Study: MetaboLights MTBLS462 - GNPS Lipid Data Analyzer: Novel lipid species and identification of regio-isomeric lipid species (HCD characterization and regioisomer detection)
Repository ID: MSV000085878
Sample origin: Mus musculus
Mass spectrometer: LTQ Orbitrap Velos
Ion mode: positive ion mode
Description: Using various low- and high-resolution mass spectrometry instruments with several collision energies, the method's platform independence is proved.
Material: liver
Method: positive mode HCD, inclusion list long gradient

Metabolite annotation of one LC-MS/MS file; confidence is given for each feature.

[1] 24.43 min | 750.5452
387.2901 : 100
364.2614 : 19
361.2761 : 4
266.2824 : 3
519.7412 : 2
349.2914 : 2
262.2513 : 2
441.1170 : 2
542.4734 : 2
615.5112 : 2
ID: Composition C43H77NO7P+; not identified further. Class: Glycerophospholipids. (p = 0.99)

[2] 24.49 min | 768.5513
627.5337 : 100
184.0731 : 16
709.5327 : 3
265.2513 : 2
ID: Composition C43H79NO8P+; not identified further. (p = 0.97)

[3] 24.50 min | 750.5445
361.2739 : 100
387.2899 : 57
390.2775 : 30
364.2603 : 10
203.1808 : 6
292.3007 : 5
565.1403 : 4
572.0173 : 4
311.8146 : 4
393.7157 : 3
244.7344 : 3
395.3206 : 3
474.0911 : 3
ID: Composition C43H77NO7P+; not identified further. (p = 0.99)

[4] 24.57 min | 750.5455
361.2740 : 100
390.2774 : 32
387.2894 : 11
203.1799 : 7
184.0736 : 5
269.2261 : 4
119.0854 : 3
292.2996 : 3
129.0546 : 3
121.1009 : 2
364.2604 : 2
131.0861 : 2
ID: Composition C43H77NO7P+; not identified further. (p = 0.99)

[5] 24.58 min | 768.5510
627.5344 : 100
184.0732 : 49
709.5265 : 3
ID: Composition C43H79NO8P+; not identified further. Class: Glycerophospholipids. (p = 1.00)

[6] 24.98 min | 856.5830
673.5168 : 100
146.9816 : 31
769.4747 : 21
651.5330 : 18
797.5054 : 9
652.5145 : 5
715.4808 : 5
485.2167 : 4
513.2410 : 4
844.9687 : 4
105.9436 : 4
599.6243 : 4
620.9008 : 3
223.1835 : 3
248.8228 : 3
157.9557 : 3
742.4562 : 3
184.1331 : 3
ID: Lipid PC 40:6 (C48H84NO8P, [M+Na]+); chains and positions are not fixed. (p = 0.92)

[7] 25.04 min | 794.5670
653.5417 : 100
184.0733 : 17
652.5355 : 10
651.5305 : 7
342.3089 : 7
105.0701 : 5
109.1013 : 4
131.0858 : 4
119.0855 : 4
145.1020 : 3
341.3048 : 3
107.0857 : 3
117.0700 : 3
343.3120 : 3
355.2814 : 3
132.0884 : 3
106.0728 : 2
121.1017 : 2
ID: Composition C45H81NO8P+; not identified further. (p = 0.98)

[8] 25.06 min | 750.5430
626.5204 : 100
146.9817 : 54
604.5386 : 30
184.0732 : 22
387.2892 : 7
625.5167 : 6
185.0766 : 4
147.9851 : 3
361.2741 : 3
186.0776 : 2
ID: Composition C43H77NO7P+; not identified further. (p = 0.97)

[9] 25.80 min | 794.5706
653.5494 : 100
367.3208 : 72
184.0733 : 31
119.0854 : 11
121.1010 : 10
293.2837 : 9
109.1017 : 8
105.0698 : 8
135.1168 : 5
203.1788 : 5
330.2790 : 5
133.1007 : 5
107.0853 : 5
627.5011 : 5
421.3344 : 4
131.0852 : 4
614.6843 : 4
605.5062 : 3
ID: Composition C45H81NO8P+; not identified further. (p = 1.00)

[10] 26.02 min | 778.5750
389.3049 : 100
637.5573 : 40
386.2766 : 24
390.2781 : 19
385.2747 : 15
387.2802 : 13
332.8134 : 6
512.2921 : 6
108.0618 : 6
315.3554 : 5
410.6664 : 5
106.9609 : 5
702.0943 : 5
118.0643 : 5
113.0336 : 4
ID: C45H81NO7P+; most likely C45H80NO7P as [M+H]+. No structure assigned. (p = 0.94)

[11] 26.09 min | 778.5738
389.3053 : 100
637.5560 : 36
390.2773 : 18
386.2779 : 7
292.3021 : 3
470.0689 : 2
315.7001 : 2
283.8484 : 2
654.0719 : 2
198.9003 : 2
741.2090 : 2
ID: C45H81NO7P+; most likely C45H80NO7P as [M+H]+. No structure assigned. (p = 0.97)

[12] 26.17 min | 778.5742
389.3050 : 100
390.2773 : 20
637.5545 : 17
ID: C45H81NO7P+; most likely C45H80NO7P as [M+H]+. No structure assigned. Class: Glycerophospholipids. (p = 0.95)

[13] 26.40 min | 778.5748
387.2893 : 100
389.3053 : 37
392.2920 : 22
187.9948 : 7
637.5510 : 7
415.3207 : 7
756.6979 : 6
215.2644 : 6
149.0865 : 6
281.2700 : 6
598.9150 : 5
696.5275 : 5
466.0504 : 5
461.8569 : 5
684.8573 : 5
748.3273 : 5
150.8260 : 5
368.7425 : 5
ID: Lipid PE O-40:6 (C45H80NO7P, [M+H]+); chains and positions are not fixed. (p = 1.00)

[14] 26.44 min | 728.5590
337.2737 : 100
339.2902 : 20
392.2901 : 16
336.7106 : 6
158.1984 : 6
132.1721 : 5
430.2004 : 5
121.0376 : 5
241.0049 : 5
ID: Composition C41H79NO7P+; not identified further. (p = 0.99)

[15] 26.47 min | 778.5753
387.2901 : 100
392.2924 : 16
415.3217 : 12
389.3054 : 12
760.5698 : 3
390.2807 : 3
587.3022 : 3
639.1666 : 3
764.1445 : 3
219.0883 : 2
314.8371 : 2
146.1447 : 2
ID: Composition C45H81NO7P+; not identified further. (p = 1.00)

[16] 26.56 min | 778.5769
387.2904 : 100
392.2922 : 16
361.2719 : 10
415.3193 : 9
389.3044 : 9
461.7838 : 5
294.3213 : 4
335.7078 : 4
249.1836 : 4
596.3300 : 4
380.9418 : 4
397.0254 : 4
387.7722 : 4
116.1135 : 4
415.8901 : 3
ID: Composition C45H81NO7P+; not identified further. (p = 0.99)

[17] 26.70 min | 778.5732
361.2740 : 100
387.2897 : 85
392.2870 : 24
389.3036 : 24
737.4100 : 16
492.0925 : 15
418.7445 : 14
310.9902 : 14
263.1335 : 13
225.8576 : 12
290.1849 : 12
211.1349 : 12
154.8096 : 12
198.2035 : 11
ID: Composition C45H81NO7P+; not identified further. (p = 1.00)

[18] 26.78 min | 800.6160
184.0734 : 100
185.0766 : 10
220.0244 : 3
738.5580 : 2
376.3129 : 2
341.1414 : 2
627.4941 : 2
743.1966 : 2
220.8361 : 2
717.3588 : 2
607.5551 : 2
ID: C45H87NO8P+; most likely C45H86NO8P as [M+H]+. No structure assigned. (p = 1.00)

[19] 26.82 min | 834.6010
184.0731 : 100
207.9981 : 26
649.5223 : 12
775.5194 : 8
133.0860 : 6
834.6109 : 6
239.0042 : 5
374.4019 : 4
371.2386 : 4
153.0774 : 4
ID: C48H85NO8P+; most likely C48H84NO8P as [M+H]+. No structure assigned. (p = 0.95)

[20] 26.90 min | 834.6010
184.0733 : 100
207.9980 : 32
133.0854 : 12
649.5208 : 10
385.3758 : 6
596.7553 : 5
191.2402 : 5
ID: C48H85NO8P+; most likely C48H84NO8P as [M+H]+. No structure assigned. Class: Glycerophospholipids. (p = 0.95)

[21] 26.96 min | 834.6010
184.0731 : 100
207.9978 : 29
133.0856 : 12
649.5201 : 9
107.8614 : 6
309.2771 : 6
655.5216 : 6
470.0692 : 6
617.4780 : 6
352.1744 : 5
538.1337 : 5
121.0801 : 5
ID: C48H85NO8P+; most likely C48H84NO8P as [M+H]+. No structure assigned. (p = 0.93)

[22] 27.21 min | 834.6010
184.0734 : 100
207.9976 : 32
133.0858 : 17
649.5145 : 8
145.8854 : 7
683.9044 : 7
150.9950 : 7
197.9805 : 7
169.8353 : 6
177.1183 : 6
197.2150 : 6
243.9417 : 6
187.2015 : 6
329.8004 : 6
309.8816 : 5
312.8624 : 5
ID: C48H85NO8P+; most likely C48H84NO8P as [M+H]+. No structure assigned. (p = 0.91)

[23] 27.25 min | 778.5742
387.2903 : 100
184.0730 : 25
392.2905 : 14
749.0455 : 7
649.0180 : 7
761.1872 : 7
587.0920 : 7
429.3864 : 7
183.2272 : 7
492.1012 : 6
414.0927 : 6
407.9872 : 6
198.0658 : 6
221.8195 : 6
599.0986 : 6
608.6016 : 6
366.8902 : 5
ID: Composition C45H81NO7P+; not identified further. (p = 0.90)

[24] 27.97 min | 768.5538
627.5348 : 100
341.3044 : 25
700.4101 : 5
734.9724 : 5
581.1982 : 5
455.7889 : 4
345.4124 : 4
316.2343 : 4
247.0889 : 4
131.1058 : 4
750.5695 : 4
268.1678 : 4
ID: Composition C43H79NO8P+; not identified further. (p = 1.00)

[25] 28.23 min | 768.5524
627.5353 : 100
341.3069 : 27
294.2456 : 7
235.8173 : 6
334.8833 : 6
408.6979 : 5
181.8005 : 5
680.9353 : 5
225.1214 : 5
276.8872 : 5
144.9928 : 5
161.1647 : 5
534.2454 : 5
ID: C43H79NO8P+; most likely C43H78NO8P as [M+H]+. No structure assigned. (p = 1.00)

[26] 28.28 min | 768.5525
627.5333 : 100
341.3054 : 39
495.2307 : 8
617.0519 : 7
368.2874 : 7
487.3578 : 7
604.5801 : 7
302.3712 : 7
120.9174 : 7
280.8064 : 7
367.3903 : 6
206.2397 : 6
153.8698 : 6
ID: Composition C43H79NO8P+; not identified further. (p = 1.00)

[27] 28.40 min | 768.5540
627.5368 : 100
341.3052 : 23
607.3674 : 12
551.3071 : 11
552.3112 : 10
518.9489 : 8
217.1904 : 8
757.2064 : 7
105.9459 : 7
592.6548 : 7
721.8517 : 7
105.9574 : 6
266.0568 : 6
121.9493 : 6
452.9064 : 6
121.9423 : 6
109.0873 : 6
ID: C43H79NO8P+; most likely C43H78NO8P as [M+H]+. No structure assigned. Class: Glycerophospholipids. (p = 1.00)

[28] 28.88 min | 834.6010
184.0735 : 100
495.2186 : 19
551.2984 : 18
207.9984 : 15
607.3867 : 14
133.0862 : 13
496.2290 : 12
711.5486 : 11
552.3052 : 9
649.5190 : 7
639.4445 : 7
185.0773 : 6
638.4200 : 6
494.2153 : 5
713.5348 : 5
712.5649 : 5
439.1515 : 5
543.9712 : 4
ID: C48H85NO8P+; most likely C48H84NO8P as [M+H]+. No structure assigned. (p = 0.98)

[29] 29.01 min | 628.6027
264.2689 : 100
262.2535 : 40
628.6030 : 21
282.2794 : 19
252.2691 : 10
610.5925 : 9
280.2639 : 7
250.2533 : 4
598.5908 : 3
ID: C42H78NO2+; most likely C42H79NO3 as [M+H-H2O]+. No structure assigned. Class: Sphingolipids. (p = 0.99)
